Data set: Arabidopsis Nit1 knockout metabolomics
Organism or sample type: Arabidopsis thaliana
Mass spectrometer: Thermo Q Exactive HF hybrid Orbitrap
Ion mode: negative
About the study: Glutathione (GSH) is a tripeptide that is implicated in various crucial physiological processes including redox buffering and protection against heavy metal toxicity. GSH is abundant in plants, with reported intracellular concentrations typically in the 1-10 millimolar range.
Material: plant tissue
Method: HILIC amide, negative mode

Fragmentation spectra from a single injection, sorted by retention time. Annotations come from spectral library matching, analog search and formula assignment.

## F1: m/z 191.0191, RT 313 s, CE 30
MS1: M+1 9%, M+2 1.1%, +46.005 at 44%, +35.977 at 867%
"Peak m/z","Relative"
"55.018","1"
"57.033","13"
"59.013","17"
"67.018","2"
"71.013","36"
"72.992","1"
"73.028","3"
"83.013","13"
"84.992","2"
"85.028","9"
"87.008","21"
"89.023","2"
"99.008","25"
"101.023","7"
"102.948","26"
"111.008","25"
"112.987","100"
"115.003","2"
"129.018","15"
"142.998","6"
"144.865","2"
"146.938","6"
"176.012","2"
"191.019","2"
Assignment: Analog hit: Dehydroascorbic acid | O=C1OC(C(O)CO)C(=O)C1=O | [M-H]- | delta +18.0106 | +H2O. Ion formula C6H7O7-. Treat the relationship as a lead only.
Peak assignments: 191.019: precursor; 142.998: C5H3O5- (loss of CH4O2); 129.018: C5H5O4- (loss of CH2O3); 115.003: C4H3O4- (loss of C2H4O3); 112.987: C4HO4- (loss of C2H6O3); 111.008: C5H3O3- (loss of CH4O4); 101.023: C4H5O3- (loss of C2H2O4); 99.008: C4H3O3- (loss of C2H4O4); 89.023: C3H5O3-; 87.008: C3H3O3-; 85.028: C4H5O2-; 84.992: C3HO3-; 83.013: C4H3O2-; 73.028: C3H5O2-; 72.992: C2HO3-; 71.013: C3H3O2-; 67.018: C4H3O-; 59.013: C2H3O2-; 57.033: C3H5O-; 55.018: C3H3O-

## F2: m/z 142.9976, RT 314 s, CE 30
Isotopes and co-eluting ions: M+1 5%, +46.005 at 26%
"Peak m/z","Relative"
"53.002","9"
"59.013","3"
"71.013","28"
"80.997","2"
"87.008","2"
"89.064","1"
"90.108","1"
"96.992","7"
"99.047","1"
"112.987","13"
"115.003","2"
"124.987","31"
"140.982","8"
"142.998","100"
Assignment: Composition C5H3O5-; not identified further.
Peak assignments: 142.998: precursor; 115.003: C4H3O4- (loss of CO); 112.987: C4HO4- (loss of CH2O); 96.992: C4HO3- (loss of CH2O2); 87.008: C3H3O3- (loss of C2O2); 80.997: C4HO2- (loss of CH2O3); 71.013: C3H3O2- (loss of C2O3); 59.013: C2H3O2- (loss of C3O3); 53.002: C3HO- (loss of C2H2O4)

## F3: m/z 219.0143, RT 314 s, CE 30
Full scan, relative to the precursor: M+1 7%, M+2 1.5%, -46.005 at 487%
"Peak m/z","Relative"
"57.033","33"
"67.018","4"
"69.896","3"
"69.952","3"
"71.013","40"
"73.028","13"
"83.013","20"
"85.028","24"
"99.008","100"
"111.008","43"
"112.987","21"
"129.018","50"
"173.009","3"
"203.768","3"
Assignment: Composition C7H7O8-; not identified further.
Peak assignments: 129.018: C5H5O4- (loss of C2H2O4); 112.987: C4HO4-; 111.008: C5H3O3-; 99.008: C4H3O3-; 85.028: C4H5O2-; 83.013: C4H3O2-; 73.028: C3H5O2-; 71.013: C3H3O2-; 57.033: C3H5O-

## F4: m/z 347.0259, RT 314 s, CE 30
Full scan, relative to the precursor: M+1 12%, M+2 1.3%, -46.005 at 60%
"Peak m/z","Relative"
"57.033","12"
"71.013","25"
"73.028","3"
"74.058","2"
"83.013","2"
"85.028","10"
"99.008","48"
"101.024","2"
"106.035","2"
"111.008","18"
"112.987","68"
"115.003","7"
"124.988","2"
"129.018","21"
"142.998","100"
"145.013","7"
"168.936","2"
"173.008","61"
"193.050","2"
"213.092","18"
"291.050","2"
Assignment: Composition C12H11O12-; not identified further.
Peak assignments: 173.008: C6H5O6-; 145.013: C5H5O5-; 142.998: C5H3O5-; 129.018: C5H5O4-; 115.003: C4H3O4-; 112.987: C4HO4-; 111.008: C5H3O3-; 99.008: C4H3O3-; 85.028: C4H5O2-; 71.013: C3H3O2-; 57.033: C3H5O-

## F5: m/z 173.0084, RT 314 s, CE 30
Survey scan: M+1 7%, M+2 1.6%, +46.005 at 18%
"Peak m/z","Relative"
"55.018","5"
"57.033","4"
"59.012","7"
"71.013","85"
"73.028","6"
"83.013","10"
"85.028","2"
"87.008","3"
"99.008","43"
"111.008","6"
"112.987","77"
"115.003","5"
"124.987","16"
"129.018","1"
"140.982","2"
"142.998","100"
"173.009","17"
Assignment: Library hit: Dehydroascorbic acid; C6H6O6; [M-H]-; O=C1OC(C(O)CO)C(=O)C1=O.
Peak assignments: 173.009: precursor; 142.998: C5H3O5- (loss of CH2O); 129.018: C5H5O4- (loss of CO2); 115.003: C4H3O4- (loss of C2H2O2); 112.987: C4HO4- (loss of C2H4O2); 111.008: C5H3O3- (loss of CH2O3); 99.008: C4H3O3- (loss of C2H2O3); 87.008: C3H3O3- (loss of C3H2O3); 85.028: C4H5O2- (loss of C2O4); 83.013: C4H3O2- (loss of C2H2O4); 73.028: C3H5O2- (loss of C3O4); 71.013: C3H3O2-; 59.012: C2H3O2- acetate or sugar cross-ring ion; 57.033: C3H5O-; 55.018: C3H3O-

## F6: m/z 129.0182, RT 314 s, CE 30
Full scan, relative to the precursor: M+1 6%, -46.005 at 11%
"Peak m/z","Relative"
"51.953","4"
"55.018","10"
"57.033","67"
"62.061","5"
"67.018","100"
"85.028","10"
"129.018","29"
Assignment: Composition C5H5O4-; not identified further.
Peak assignments: 129.018: precursor; 85.028: C4H5O2- (loss of CO2); 67.018: C4H3O- (loss of CH2O3); 57.033: C3H5O- (loss of C2O3); 55.018: C3H3O- (loss of C2H2O3)

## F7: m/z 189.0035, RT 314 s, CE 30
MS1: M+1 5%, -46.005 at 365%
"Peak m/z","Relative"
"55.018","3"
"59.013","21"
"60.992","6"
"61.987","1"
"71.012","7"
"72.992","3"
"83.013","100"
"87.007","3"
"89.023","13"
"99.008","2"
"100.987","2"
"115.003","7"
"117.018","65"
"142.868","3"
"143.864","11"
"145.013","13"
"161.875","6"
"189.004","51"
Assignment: Composition C6H5O7-; not identified further. Another ion of the same compound would help confirm this.
Peak assignments: 189.004: precursor; 145.013: C5H5O5- (loss of CO2); 117.018: C4H5O4- (loss of C2O3); 115.003: C4H3O4- (loss of C2H2O3); 89.023: C3H5O3- (loss of C3O4); 83.013: C4H3O2-; 71.012: C3H3O2-; 60.992: CHO3-; 59.013: C2H3O2-

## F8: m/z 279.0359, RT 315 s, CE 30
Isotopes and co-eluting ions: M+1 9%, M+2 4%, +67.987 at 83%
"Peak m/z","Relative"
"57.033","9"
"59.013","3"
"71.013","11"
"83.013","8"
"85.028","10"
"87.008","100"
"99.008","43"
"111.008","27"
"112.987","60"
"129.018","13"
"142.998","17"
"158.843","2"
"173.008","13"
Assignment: Composition C9H11O10-; not identified further. Another ion of the same compound would help confirm this.
Peak assignments: 173.008: C6H5O6-; 142.998: C5H3O5-; 129.018: C5H5O4-; 112.987: C4HO4-; 111.008: C5H3O3-; 99.008: C4H3O3-; 87.008: C3H3O3-; 85.028: C4H5O2-; 83.013: C4H3O2-; 71.013: C3H3O2-; 57.033: C3H5O-

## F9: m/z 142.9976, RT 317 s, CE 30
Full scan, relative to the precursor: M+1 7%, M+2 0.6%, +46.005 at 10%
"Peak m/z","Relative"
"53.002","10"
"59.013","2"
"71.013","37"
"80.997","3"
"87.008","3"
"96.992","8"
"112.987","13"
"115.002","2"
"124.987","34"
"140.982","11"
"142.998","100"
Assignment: Composition C5H3O5-; not identified further.
Peak assignments: 142.998: precursor; 115.002: C4H3O4- (loss of CO); 112.987: C4HO4- (loss of CH2O); 96.992: C4HO3- (loss of CH2O2); 87.008: C3H3O3- (loss of C2O2); 80.997: C4HO2- (loss of CH2O3); 71.013: C3H3O2- (loss of C2O3); 59.013: C2H3O2- (loss of C3O3); 53.002: C3HO- (loss of C2H2O4)

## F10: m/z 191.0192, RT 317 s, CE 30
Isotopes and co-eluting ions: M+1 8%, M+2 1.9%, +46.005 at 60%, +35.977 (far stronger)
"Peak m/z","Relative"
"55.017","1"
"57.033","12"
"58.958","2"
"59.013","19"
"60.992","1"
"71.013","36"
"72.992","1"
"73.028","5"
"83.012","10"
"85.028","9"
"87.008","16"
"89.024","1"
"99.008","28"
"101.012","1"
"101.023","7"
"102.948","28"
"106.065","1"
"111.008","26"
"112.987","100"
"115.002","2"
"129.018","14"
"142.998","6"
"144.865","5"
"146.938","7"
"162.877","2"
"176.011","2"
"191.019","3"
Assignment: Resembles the [M-H]- spectrum of Dehydroascorbic acid (O=C1OC(C(O)CO)C(=O)C1=O, m/z 173.0092); the precursor differs by +H2O. That gives C6H7O7-. The link is tentative.
Peak assignments: 191.019: precursor; 142.998: C5H3O5- (loss of CH4O2); 129.018: C5H5O4- (loss of CH2O3); 115.002: C4H3O4- (loss of C2H4O3); 112.987: C4HO4- (loss of C2H6O3); 111.008: C5H3O3- (loss of CH4O4); 101.023: C4H5O3- (loss of C2H2O4); 99.008: C4H3O3- (loss of C2H4O4); 89.024: C3H5O3-; 87.008: C3H3O3-; 85.028: C4H5O2-; 83.012: C4H3O2-; 73.028: C3H5O2-; 72.992: C2HO3-; 71.013: C3H3O2-; 60.992: CHO3-; 59.013: C2H3O2-; 57.033: C3H5O-; 55.017: C3H3O-

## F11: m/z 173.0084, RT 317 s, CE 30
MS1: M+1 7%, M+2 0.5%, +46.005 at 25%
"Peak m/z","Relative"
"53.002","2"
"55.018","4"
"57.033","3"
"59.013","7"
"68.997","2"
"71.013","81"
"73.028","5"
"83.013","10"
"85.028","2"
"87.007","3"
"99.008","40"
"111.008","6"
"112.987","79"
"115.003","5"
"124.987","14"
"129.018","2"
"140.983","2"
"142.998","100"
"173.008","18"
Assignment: [M-H]-, C6H6O6, O=C1OC(C(O)CO)C(=O)C1=O, Dehydroascorbic acid [level 2].
Peak assignments: 173.008: precursor; 142.998: C5H3O5- (loss of CH2O); 129.018: C5H5O4- (loss of CO2); 115.003: C4H3O4- (loss of C2H2O2); 112.987: C4HO4- (loss of C2H4O2); 111.008: C5H3O3- (loss of CH2O3); 99.008: C4H3O3- (loss of C2H2O3); 87.007: C3H3O3- (loss of C3H2O3); 85.028: C4H5O2- (loss of C2O4); 83.013: C4H3O2- (loss of C2H2O4); 73.028: C3H5O2- (loss of C3O4); 71.013: C3H3O2-; 68.997: C3HO2-; 59.013: C2H3O2- acetate or sugar cross-ring ion; 57.033: C3H5O-; 55.018: C3H3O-; 53.002: C3HO-

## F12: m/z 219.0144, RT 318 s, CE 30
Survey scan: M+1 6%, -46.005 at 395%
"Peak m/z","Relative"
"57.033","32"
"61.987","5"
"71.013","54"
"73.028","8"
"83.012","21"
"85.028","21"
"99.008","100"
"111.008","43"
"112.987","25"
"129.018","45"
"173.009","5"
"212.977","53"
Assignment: Composition C7H7O8-; not identified further.
Peak assignments: 173.009: C6H5O6- (loss of CH2O2); 129.018: C5H5O4- (loss of C2H2O4); 112.987: C4HO4-; 111.008: C5H3O3-; 99.008: C4H3O3-; 85.028: C4H5O2-; 83.012: C4H3O2-; 73.028: C3H5O2-; 71.013: C3H3O2-; 57.033: C3H5O-

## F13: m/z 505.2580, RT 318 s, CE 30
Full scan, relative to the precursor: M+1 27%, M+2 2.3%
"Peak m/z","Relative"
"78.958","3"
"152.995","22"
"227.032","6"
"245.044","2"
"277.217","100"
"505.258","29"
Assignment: LPG 18:3, C24H43O9P, [M-H]-; lysophosphatidylglycerol by its class-specific fragments.
Peak assignments: 505.258: precursor; 227.032: C13H7O4-; 152.995: C3H6O5P-

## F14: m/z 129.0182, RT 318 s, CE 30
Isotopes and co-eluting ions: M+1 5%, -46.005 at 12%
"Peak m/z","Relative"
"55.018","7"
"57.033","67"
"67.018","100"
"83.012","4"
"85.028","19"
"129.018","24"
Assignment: Composition C5H5O4-; not identified further.
Peak assignments: 129.018: precursor; 85.028: C4H5O2- (loss of CO2); 67.018: C4H3O- (loss of CH2O3); 57.033: C3H5O- (loss of C2O3); 55.018: C3H3O- (loss of C2H2O3)

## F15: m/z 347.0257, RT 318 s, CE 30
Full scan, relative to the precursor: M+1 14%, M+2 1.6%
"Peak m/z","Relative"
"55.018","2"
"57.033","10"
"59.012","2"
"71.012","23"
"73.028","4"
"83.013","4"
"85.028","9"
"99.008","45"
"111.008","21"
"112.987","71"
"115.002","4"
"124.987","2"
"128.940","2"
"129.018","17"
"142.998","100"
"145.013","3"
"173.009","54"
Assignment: Composition C12H11O12-; not identified further.
Peak assignments: 173.009: C6H5O6-; 142.998: C5H3O5-; 129.018: C5H5O4-; 112.987: C4HO4-; 111.008: C5H3O3-; 99.008: C4H3O3-; 85.028: C4H5O2-; 73.028: C3H5O2-; 71.012: C3H3O2-; 57.033: C3H5O-

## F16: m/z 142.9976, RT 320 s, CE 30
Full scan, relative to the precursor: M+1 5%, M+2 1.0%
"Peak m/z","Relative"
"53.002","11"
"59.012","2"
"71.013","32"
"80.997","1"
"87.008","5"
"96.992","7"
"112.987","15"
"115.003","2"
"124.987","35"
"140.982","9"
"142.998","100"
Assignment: Composition C5H3O5-; not identified further.
Peak assignments: 142.998: precursor; 115.003: C4H3O4- (loss of CO); 112.987: C4HO4- (loss of CH2O); 96.992: C4HO3- (loss of CH2O2); 87.008: C3H3O3- (loss of C2O2); 71.013: C3H3O2- (loss of C2O3); 59.012: C2H3O2- (loss of C3O3); 53.002: C3HO- (loss of C2H2O4)

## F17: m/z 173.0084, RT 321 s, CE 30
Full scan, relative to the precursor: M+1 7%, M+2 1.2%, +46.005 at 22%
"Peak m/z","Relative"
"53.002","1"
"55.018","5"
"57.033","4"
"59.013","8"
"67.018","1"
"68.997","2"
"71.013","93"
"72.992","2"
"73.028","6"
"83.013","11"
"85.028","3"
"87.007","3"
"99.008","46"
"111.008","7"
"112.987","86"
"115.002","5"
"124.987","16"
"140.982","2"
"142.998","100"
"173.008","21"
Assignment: [M-H]- of Dehydroascorbic acid (C6H6O6); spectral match. O=C1OC(C(O)CO)C(=O)C1=O.
Peak assignments: 173.008: precursor; 142.998: C5H3O5- (loss of CH2O); 115.002: C4H3O4- (loss of C2H2O2); 112.987: C4HO4- (loss of C2H4O2); 111.008: C5H3O3- (loss of CH2O3); 99.008: C4H3O3- (loss of C2H2O3); 87.007: C3H3O3- (loss of C3H2O3); 85.028: C4H5O2- (loss of C2O4); 83.013: C4H3O2- (loss of C2H2O4); 73.028: C3H5O2- (loss of C3O4); 72.992: C2HO3-; 71.013: C3H3O2-; 68.997: C3HO2-; 67.018: C4H3O-; 59.013: C2H3O2- acetate or sugar cross-ring ion; 57.033: C3H5O-; 55.018: C3H3O-; 53.002: C3HO-

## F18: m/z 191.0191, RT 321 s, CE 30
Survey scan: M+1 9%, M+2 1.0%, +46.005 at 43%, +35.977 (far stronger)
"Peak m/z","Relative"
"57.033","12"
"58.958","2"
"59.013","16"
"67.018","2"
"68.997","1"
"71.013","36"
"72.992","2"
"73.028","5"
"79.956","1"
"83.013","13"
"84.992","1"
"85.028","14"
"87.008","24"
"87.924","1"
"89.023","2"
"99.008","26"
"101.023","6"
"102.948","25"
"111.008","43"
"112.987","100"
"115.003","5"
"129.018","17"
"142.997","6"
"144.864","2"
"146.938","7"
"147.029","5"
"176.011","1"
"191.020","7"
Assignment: Composition C6H7O7-; not identified further.
Peak assignments: 191.020: precursor; 147.029: C5H7O5- (loss of CO2); 142.997: C5H3O5- (loss of CH4O2); 129.018: C5H5O4- (loss of CH2O3); 115.003: C4H3O4- (loss of C2H4O3); 112.987: C4HO4- (loss of C2H6O3); 111.008: C5H3O3- (loss of CH4O4); 101.023: C4H5O3- (loss of C2H2O4); 99.008: C4H3O3- (loss of C2H4O4); 87.008: C3H3O3-; 85.028: C4H5O2-; 83.013: C4H3O2-; 73.028: C3H5O2-; 71.013: C3H3O2-; 59.013: C2H3O2-; 57.033: C3H5O-
